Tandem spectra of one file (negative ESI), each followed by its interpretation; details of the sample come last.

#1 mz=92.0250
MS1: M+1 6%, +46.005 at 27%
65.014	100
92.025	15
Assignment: C4H2N3-; most likely C4H3N3 as [M-H]-. No structure assigned. Likely class: Organonitrogen compounds. Eluted at 7 s. CE 40.
Possible structures for C4H3N3 [M-H]- (probability): 0.29 2-(aminomethylidene)propanedinitrile, N#CC(C#N)=CN; 0.05 2-aminobut-2-enedinitrile, N#CC=C(N)C#N; 0.04 1H-pyrazole-4-carbonitrile, N#Cc1cn[nH]c1; 0.62 other
Assigned peaks: m/z 92.025 C4H2N3- (precursor); m/z 65.014 C3HN2- loss of HCN

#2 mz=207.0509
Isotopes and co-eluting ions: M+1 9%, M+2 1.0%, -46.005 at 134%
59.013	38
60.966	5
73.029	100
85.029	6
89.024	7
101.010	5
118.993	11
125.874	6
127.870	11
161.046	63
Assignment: The ion is C7H11O7-. Eluted at 10 s. CE 40.
Assigned peaks: m/z 161.046 C6H9O5- loss of CH2O2; m/z 89.024 C3H5O3-; m/z 85.029 C4H5O2-; m/z 73.029 C3H5O2-; m/z 59.013 C2H3O2-

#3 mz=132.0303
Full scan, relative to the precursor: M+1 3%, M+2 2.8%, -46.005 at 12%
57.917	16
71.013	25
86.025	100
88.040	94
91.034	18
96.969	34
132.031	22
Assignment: The ion is C4H6NO4-. Eluted at 10 s. CE 40.
Assigned peaks: m/z 132.031 C4H6NO4- (precursor); m/z 88.040 C3H6NO2- loss of CO2; m/z 86.025 C3H4NO2- loss of CH2O2; m/z 71.013 C3H3O2- loss of CH3NO2

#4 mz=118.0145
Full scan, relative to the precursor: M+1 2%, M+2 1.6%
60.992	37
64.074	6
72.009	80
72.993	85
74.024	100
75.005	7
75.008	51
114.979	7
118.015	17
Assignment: The ion is C3H4NO4-. Eluted at 18 s. CE 40.
Assigned peaks: m/z 118.015 C3H4NO4- (precursor); m/z 75.008 C2H3O3- loss of HNCO; m/z 74.024 C2H4NO2- loss of CO2; m/z 72.993 C2HO3- loss of CH3NO; m/z 72.009 C2H2NO2- loss of CH2O2; m/z 60.992 CHO3- loss of C2H3NO

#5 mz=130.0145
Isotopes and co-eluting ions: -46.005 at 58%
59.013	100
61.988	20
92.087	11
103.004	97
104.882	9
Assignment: The ion is C4H4NO4-. Eluted at 19 s. CE 40.
Assigned peaks: m/z 103.004 C3H3O4- loss of HCN; m/z 59.013 C2H3O2- loss of C2HNO2

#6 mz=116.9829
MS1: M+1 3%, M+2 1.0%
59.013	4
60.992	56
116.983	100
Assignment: C3HO5-; most likely C3H2O5 as [M-H]-. No structure assigned. Likely class: Carboxylic acids and derivatives. Eluted at 24 s. CE 40.
Possible structures for C3H2O5 [M-H]- (probability): 0.16 carboxy 2-oxoacetate, O=CC(=O)OC(=O)O; 0.11 O=C1OC(=O)C(O)O1 (in silico); 0.03 1,2,6,7-tetraoxaspiro[2.4]heptan-4-one, O=C1COOC12OO2; 0.03 Mesoxalic acid, O=C(O)C(=O)C(=O)O; 0.67 other
Assigned peaks: m/z 116.983 C3HO5- (precursor); m/z 60.992 CHO3- loss of C2O2

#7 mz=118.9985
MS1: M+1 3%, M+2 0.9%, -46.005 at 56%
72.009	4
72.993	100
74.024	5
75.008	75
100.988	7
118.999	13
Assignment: The ion is C3H3O5-. Eluted at 24 s. CE 40.
Assigned peaks: m/z 118.999 C3H3O5- (precursor); m/z 100.988 C3HO4- loss of H2O; m/z 75.008 C2H3O3- loss of CO2; m/z 72.993 C2HO3- loss of CH2O2

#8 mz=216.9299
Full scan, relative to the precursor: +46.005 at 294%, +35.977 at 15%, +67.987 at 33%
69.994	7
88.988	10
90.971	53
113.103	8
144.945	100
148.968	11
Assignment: Unassigned. Eluted at 32 s. CE 40.

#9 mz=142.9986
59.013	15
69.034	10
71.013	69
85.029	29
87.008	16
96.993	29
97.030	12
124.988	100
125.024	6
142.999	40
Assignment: The ion is C5H3O5-. Eluted at 44 s. CE 40.
Assigned peaks: m/z 142.999 C5H3O5- (precursor); m/z 96.993 C4HO3- loss of CH2O2; m/z 87.008 C3H3O3- loss of C2O2; m/z 71.013 C3H3O2- loss of C2O3; m/z 59.013 C2H3O2- loss of C3O3

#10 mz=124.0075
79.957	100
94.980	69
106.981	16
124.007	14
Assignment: Taurine, NCCS(=O)(=O)O; C2H7NO3S, [M-H]-. No standard was run. Likely class: Organic sulfonic acids and derivatives. Eluted at 47 s. CE 40.
Possible structures for C2H7NO3S [M-H]- (probability): 0.92 Taurine, NCCS(=O)(=O)O; 0.08 other
Assigned peaks: m/z 124.007 C2H6NO3S- (precursor); m/z 106.981 C2H3O3S- loss of NH3; m/z 94.980 CH3O3S- loss of CH3N

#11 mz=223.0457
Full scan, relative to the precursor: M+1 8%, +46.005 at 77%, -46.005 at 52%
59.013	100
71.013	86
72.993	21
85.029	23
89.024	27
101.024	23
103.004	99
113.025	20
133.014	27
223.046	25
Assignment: The ion is C7H11O8-. Eluted at 48 s. CE 40.
Assigned peaks: m/z 223.046 C7H11O8- (precursor); m/z 133.014 C4H5O5- loss of C3H6O3; m/z 113.025 C5H5O3-; m/z 103.004 C3H3O4-; m/z 101.024 C4H5O3-; m/z 89.024 C3H5O3-; m/z 85.029 C4H5O2-; m/z 72.993 C2HO3-; m/z 71.013 C3H3O2-; m/z 59.013 C2H3O2-

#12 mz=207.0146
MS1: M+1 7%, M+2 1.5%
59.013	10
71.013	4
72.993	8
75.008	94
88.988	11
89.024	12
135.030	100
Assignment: C6H7O8-; most likely C6H8O8 as [M-H]-. No structure assigned. Eluted at 50 s. CE 40.
Possible structures for C6H8O8 [M-H]- (probability): 0.37 3,4-dihydroxy-2-oxalooxybutanoic acid, O=C(O)C(=O)OC(C(=O)O)C(O)CO; 0.07 2,3-dihydroxy-4-oxalooxybutanoic acid, O=C(O)C(=O)OCC(O)C(O)C(=O)O (in silico); 0.03 2,4-dihydroxy-3-oxalooxybutanoic acid, O=C(O)C(=O)OC(CO)C(O)C(=O)O (in silico); 0.53 other
Assigned peaks: m/z 135.030 C4H7O5- loss of C2O3; m/z 89.024 C3H5O3-; m/z 88.988 C2HO4-; m/z 75.008 C2H3O3-; m/z 72.993 C2HO3-; m/z 71.013 C3H3O2-; m/z 59.013 C2H3O2-

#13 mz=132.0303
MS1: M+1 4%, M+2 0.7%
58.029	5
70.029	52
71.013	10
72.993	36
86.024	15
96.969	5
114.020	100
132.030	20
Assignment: The ion is C4H6NO4-. Eluted at 51 s. CE 40.
Assigned peaks: m/z 132.030 C4H6NO4- (precursor); m/z 114.020 C4H4NO3- loss of H2O; m/z 86.024 C3H4NO2- loss of CH2O2; m/z 72.993 C2HO3- loss of C2H5NO; m/z 71.013 C3H3O2- loss of CH3NO2; m/z 70.029 C3H4NO- loss of CH2O3; m/z 58.029 C2H4NO- loss of C2H2O3

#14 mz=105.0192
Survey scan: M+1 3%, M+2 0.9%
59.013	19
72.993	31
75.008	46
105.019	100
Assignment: The ion is C3H5O4-. Eluted at 51 s. CE 40.
Assigned peaks: m/z 105.019 C3H5O4- (precursor); m/z 75.008 C2H3O3- loss of CH2O; m/z 72.993 C2HO3- loss of CH4O; m/z 59.013 C2H3O2- loss of CH2O2

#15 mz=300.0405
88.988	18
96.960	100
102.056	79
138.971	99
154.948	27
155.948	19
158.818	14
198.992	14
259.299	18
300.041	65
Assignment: C8H14NO9S-; most likely C8H15NO9S as [M-H]-. No structure assigned. Likely class: Organooxygen compounds. Eluted at 52 s. CE 40.
Possible structures for C8H15NO9S [M-H]- (probability): 0.41 N-Acetylglucosamine 6-sulfate, CC(=O)NC1C(O)OC(COS(=O)(=O)O)C(O)C1O; 0.17 CC(=O)NC1C(O)OC(CO)C(OS(=O)(=O)O)C1O; 0.05 N-Acetylgalactosamine 6-sulfate, CC(=O)NC(C=O)C(O)C(O)C(O)COS(=O)(=O)O; 0.04 CC(=O)NC1C(O)OC(CO)C(O)(S(=O)(=O)O)C1O; 0.04 CC(=O)NC(C=O)C(O)C(O)C(O)C(O)S(=O)(=O)O; 0.29 other
Assigned peaks: m/z 300.041 C8H14NO9S- (precursor); m/z 198.992 C4H7O7S-; m/z 138.971 C2H3O5S-; m/z 102.056 C4H8NO2-; m/z 96.960 HO4S-; m/z 88.988 C2HO4-

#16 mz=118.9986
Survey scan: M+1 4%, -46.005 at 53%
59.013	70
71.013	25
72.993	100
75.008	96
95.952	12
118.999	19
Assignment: The ion is C3H3O5-. Eluted at 52 s. CE 40.
Assigned peaks: m/z 118.999 C3H3O5- (precursor); m/z 75.008 C2H3O3- loss of CO2; m/z 72.993 C2HO3- loss of CH2O2

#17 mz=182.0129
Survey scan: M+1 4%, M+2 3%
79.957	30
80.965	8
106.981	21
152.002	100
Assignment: C4H8NO5S-; most likely C4H9NO5S as [M-H]-. No structure assigned. Likely class: Organic sulfonic acids and derivatives. Eluted at 53 s. CE 40.
Possible structures for C4H9NO5S [M-H]- (probability): 0.17 O=CN(CO)CCS(=O)(=O)O (in silico); 0.08 N-Glycolyltaurine, O=C(CO)NCCS(=O)(=O)O; 0.75 other
Assigned peaks: m/z 152.002 C3H6NO4S- loss of CH2O; m/z 106.981 C2H3O3S- loss of C2H5NO2; m/z 80.965 HO3S-

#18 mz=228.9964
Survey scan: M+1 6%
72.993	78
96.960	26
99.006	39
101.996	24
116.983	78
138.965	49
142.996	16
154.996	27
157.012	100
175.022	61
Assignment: C6H6NaO8-; most likely C6H8O8 as [M+Na-2H]-. No structure assigned. Another ion of the same compound would help confirm this. Eluted at 53 s. CE 40.
Assigned peaks: m/z 157.012 C4H6NaO5- loss of C2O3; m/z 154.996 C4H4NaO5- loss of C2H2O3; m/z 142.996 C3H4NaO5- loss of C3H2O3; m/z 138.965 C3NaO5- loss of C3H6O3; m/z 116.983 C3HO5-; m/z 99.006 C2H4NaO3-; m/z 72.993 C2HO3-

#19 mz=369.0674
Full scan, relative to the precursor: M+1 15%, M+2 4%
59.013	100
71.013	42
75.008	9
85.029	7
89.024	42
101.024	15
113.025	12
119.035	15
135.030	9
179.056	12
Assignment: C12H17O13-; most likely C12H18O13 as [M-H]-. No structure assigned. Eluted at 54 s. CE 40.
Assigned peaks: m/z 179.056 C6H11O6-; m/z 135.030 C4H7O5-; m/z 119.035 C4H7O4-; m/z 113.025 C5H5O3-; m/z 101.024 C4H5O3-; m/z 89.024 C3H5O3-; m/z 85.029 C4H5O2-; m/z 75.008 C2H3O3-; m/z 71.013 C3H3O2-; m/z 59.013 C2H3O2-

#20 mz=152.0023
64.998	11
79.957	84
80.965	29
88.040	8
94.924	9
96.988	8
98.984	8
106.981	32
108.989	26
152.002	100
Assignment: C3H6NO4S-; most likely C3H7NO4S as [M-H]-. No structure assigned. Likely class: Organic sulfonic acids and derivatives. Eluted at 55 s. CE 40.
Possible structures for C3H7NO4S [M-H]- (probability): 0.19 2-formamidoethanesulfonic acid, O=CNCCS(=O)(=O)O (in silico); 0.81 other
Assigned peaks: m/z 152.002 C3H6NO4S- (precursor); m/z 106.981 C2H3O3S- loss of CH3NO; m/z 88.040 C3H6NO2- loss of O2S; m/z 80.965 HO3S- loss of C3H5NO

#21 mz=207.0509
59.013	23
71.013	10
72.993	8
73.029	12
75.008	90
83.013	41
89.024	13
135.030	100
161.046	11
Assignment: The ion is C7H11O7-. Eluted at 55 s. CE 40.
Assigned peaks: m/z 161.046 C6H9O5- loss of CH2O2; m/z 135.030 C4H7O5- loss of C3H4O2; m/z 89.024 C3H5O3-; m/z 83.013 C4H3O2-; m/z 75.008 C2H3O3-; m/z 73.029 C3H5O2-; m/z 72.993 C2HO3-; m/z 71.013 C3H3O2-; m/z 59.013 C2H3O2-

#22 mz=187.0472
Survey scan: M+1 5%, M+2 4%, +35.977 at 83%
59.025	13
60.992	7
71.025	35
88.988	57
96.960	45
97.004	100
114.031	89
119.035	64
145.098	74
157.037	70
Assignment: C5H7N4O4-; most likely C5H8N4O4 as [M-H]-. No structure assigned. Eluted at 56 s. CE 40.
Possible structures for C5H8N4O4 [M-H]- (probability): 0.35 1-(2,5-dioxoimidazolidin-4-yl)-3-(hydroxymethyl)urea, O=C(NCO)NC1NC(=O)NC1=O; 0.11 [3-(hydroxymethyl)-2,5-dioxoimidazolidin-4-yl]urea, NC(=O)NC1C(=O)NC(=O)N1CO; 0.54 other
Assigned peaks: m/z 157.037 C4H5N4O3- loss of CH2O; m/z 114.031 C3H4N3O2- loss of C2H3NO2; m/z 97.004 C3HN2O2- loss of C2H6N2O2; m/z 88.988 C2HO4- loss of C3H6N4; m/z 71.025 C2H3N2O-; m/z 60.992 CHO3-

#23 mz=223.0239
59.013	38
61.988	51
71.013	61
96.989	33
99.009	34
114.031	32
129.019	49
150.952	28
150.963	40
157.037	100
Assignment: The ion is C5H8ClN4O4-. Another ion of the same compound would help confirm this. Eluted at 57 s. CE 40.
Assigned peaks: m/z 157.037 C4H5N4O3- loss of CH3ClO; m/z 114.031 C3H4N3O2-; m/z 71.013 C3H3O2-; m/z 59.013 C2H3O2-

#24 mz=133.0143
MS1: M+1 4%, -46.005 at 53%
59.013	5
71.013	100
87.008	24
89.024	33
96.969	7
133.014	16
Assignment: The ion is C4H5O5-. Eluted at 57 s. CE 40.
Assigned peaks: m/z 133.014 C4H5O5- (precursor); m/z 89.024 C3H5O3- loss of CO2; m/z 87.008 C3H3O3- loss of CH2O2; m/z 71.013 C3H3O2- loss of CH2O3; m/z 59.013 C2H3O2- loss of C2H2O3

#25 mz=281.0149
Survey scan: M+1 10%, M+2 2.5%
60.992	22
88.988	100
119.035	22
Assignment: Formula C8H10O11 ([M-H]-), rings plus double bonds: 4. No structure assigned. Eluted at 58 s. CE 40.
Assigned peaks: m/z 119.035 C4H7O4-; m/z 88.988 C2HO4-; m/z 60.992 CHO3-

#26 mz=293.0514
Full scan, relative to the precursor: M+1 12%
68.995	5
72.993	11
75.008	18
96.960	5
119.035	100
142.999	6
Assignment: C10H13O10-; most likely C10H14O10 as [M-H]-. No structure assigned. Eluted at 58 s. CE 40.
Possible structures for C10H14O10 [M-H]- (probability): 0.11 CC(O)C(O)C(=O)OC(=O)C(=O)OC(=O)C(O)C(C)O (in silico); 0.08 O=C(CO)OCC(=O)OCC(=O)OCC(=O)OCCO; 0.05 O=C(CO)OC(=O)COCCOCC(=O)OC(=O)CO; 0.04 O=C(CO)OCCOC(=O)COC(=O)COC(=O)CO; 0.72 other
Assigned peaks: m/z 142.999 C5H3O5-; m/z 119.035 C4H7O4-; m/z 75.008 C2H3O3-; m/z 72.993 C2HO3-

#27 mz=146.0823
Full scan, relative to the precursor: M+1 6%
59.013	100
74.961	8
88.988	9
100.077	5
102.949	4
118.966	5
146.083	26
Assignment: The ion is C6H12NO3-. Eluted at 58 s. CE 40.
Assigned peaks: m/z 146.083 C6H12NO3- (precursor); m/z 100.077 C5H10NO- loss of CH2O2; m/z 59.013 C2H3O2- loss of C4H9NO

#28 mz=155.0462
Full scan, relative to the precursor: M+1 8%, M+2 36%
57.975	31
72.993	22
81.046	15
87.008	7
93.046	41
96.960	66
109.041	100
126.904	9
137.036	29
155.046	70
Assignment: The ion is C6H7N2O3-. Likely class: Azoles. Eluted at 59 s. CE 40.
Assigned peaks: m/z 155.046 C6H7N2O3- (precursor); m/z 137.036 C6H5N2O2- loss of H2O; m/z 109.041 C5H5N2O- loss of CH2O2; m/z 93.046 C5H5N2- loss of CH2O3; m/z 87.008 C3H3O3- loss of C3H4N2; m/z 81.046 C4H5N2- loss of C2H2O3; m/z 72.993 C2HO3- loss of C4H6N2

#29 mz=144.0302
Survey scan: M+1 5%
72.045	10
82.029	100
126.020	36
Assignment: C5H6NO4-; most likely C5H7NO4 as [M-H]-. No structure assigned. Eluted at 63 s. CE 40.
Possible structures for C5H7NO4 [M-H]- (probability): 0.12 alpha-Ketoglutaramate, NC(=O)CCC(=O)C(=O)O; 0.10 4-hydroxy-5-oxopyrrolidine-2-carboxylic acid, O=C1NC(C(=O)O)CC1O; 0.78 other
Assigned peaks: m/z 126.020 C5H4NO3- loss of H2O; m/z 82.029 C4H4NO- loss of CH2O3; m/z 72.045 C3H6NO- loss of C2O3

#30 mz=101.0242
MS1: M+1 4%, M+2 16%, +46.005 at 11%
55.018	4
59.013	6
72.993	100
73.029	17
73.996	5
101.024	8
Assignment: The ion is C4H5O3-. Eluted at 65 s. CE 40.
Assigned peaks: m/z 101.024 C4H5O3- (precursor); m/z 73.029 C3H5O2- loss of CO; m/z 72.993 C2HO3- loss of C2H4; m/z 59.013 C2H3O2- loss of C2H2O; m/z 55.018 C3H3O- loss of CH2O2

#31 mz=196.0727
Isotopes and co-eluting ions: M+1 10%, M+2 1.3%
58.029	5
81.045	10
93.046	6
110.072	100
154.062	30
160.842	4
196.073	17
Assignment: C8H11N3O3, seen as [M-H]-. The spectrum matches N-Acetylhistidine, CC(=O)NC(Cc1cnc[nH]1)C(=O)O (MSI level 2). (Carboxylic acids and derivatives). Eluted at 66 s. CE 40.
Assigned peaks: m/z 196.073 C8H10N3O3- (precursor); m/z 154.062 C6H8N3O2- loss of C2H2O; m/z 110.072 C5H8N3- loss of C3H2O3; m/z 93.046 C5H5N2-; m/z 81.045 C4H5N2- (piece *Cc1cnc[nH]1); m/z 58.029 C2H4NO-

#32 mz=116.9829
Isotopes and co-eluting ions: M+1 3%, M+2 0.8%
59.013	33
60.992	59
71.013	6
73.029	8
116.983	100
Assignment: C3HO5-; most likely C3H2O5 as [M-H]-. No structure assigned. Eluted at 66 s. CE 40.
Possible structures for C3H2O5 [M-H]- (probability): 0.15 O=C1OC(=O)C(O)O1 (in silico); 0.12 carboxy 2-oxoacetate, O=CC(=O)OC(=O)O; 0.73 other
Assigned peaks: m/z 116.983 C3HO5- (precursor); m/z 60.992 CHO3- loss of C2O2

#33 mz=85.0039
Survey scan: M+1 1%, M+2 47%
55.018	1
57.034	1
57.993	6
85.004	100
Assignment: C2HN2O2-; most likely C2H2N2O2 as [M-H]-. No structure assigned. Eluted at 67 s. CE 40.
Possible structures for C2H2N2O2 [M-H]- (probability): 0.15 1-cyano-N-hydroxyformamide, N#CC(=O)NO; 0.06 1,2,4-oxadiazol-3-one, O=c1nco[nH]1; 0.03 1,2,5-oxadiazol-3-one, Oc1cnon1 (in silico); 0.76 other
Assigned peaks: m/z 85.004 C2HN2O2- (precursor); m/z 57.993 CNO2- loss of HCN

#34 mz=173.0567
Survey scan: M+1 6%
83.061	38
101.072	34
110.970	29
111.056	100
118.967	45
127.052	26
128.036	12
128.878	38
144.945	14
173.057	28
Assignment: The ion is C6H9N2O4-. Likely class: Carboxylic acids and derivatives. Eluted at 68 s. CE 40.
Assigned peaks: m/z 173.057 C6H9N2O4- (precursor); m/z 128.036 C5H6NO3- loss of CH3NO; m/z 127.052 C5H7N2O2- loss of CH2O2; m/z 111.056 C5H7N2O- loss of CH2O3; m/z 101.072 C4H9N2O- loss of C2O3; m/z 83.061 C4H7N2- loss of C2H2O4

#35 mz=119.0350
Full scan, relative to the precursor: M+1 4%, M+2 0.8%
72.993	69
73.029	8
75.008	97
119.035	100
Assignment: The ion is C4H7O4-. Likely class: Organooxygen compounds. Eluted at 69 s. CE 40.
Assigned peaks: m/z 119.035 C4H7O4- (precursor); m/z 75.008 C2H3O3- loss of C2H4O; m/z 73.029 C3H5O2- loss of CH2O2; m/z 72.993 C2HO3- loss of C2H6O

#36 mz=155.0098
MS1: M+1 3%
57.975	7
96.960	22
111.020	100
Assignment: C5H3N2O4-; most likely C5H4N2O4 as [M-H]-. No structure assigned. Eluted at 70 s. CE 40.
Possible structures for C5H4N2O4 [M-H]- (probability): 0.16 Orotic acid, O=C(O)c1cc(O)nc(O)n1; 0.05 2,4-dihydroxypyrimidine-5-carboxylic acid, O=C(O)c1c[nH]c(=O)[nH]c1=O; 0.04 1H-pyrazole-3,5-dicarboxylic acid, O=C(O)c1cc(C(=O)O)[nH]n1; 0.75 other
Assigned peaks: m/z 111.020 C4H3N2O2- loss of CO2

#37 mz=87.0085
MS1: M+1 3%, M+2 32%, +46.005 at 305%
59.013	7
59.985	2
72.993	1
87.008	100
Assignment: The ion is C3H3O3-. Possibly formed in the source. Eluted at 72 s. CE 40.
Assigned peaks: m/z 87.008 C3H3O3- (precursor); m/z 72.993 C2HO3- loss of CH2; m/z 59.013 C2H3O2- loss of CO

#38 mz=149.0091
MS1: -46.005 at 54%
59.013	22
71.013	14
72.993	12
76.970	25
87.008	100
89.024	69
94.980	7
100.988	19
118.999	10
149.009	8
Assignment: The ion is C4H5O6-. Eluted at 73 s. CE 40.
Assigned peaks: m/z 149.009 C4H5O6- (precursor); m/z 118.999 C3H3O5- loss of CH2O; m/z 100.988 C3HO4- loss of CH4O2; m/z 87.008 C3H3O3- loss of CH2O3; m/z 72.993 C2HO3- loss of C2H4O3; m/z 71.013 C3H3O2- loss of CH2O4; m/z 59.013 C2H3O2- loss of C2H2O4

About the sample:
Sample origin: Canis lupus familiaris
Mass spectrometer: Thermo Q Exactive Orbitrap
Study design: Serum metabolomes of diabetic dogs were compared with breed-matched healthy control dogs to test whether they resemble human type 1 diabetes. Untargeted LC-MS was run in positive and negative ion modes.
Preparation in this study: Serum (100 µL) precipitated with 8:1:1 acetonitrile:methanol:acetone, dried, reconstituted in 0.1% formic acid; reversed-phase C18-PFP UHPLC, Q Exactive Orbitrap, positive and negative ESI separate injections.
Material: serum
This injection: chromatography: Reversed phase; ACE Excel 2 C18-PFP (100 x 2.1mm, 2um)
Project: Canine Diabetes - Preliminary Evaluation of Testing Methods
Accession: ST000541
